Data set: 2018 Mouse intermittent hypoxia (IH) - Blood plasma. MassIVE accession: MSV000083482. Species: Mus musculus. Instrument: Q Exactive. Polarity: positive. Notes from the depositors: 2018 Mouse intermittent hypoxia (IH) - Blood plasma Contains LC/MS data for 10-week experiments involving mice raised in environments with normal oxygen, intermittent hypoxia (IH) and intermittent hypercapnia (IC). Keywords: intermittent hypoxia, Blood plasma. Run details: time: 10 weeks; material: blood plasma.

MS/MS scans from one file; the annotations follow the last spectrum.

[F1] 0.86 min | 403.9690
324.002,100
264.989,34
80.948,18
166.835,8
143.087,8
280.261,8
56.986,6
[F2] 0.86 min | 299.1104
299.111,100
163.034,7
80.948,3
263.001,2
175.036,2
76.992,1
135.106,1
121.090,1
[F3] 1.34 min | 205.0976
188.071,100 C11H10NO2+ (NH3 lost)
146.060,76 C9H8NO+ (C2H5NO lost)
189.075,13
144.081,12 C10H10N+ (CH3NO2 lost)
159.092,8 C10H11N2+ (CH2O2 lost)
147.064,8
118.065,7 C8H8N+ (C3H5NO2 lost)
132.081,4 C9H10N+ (C2H3NO2 lost)
170.060,4 C11H8NO+ (H2O + NH3 lost)
[F4] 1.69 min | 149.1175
73.065,100 C4H9O+ (C3H8O2 lost)
59.050,33 C3H7O+ (C4H10O2 lost)
74.068,5
91.054,3
128.020,2
[F5] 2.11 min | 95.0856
95.086,100 precursor
67.055,77 C5H7+ (C2H4 lost)
55.055,22 C4H7+ (C3H4 lost)
93.070,14
68.050,4
65.039,2

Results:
F1 (403.9690): No confident match or formula.
F2 (299.1104): Unknown.
F3 (205.0976): [M+H]+, C11H12N2O2, NC(Cc1c[nH]c2ccccc12)C(=O)O, Tryptophan [level 2] Ambiguous: O=C(O)CNCc1c[nH]c2ccccc12 fits too.
F4 (149.1175): Ion C7H17O3+, likely [M+H]+ of C7H16O3; structure open.
F5 (95.0856): The ion is C7H11+. Possibly formed in the source.
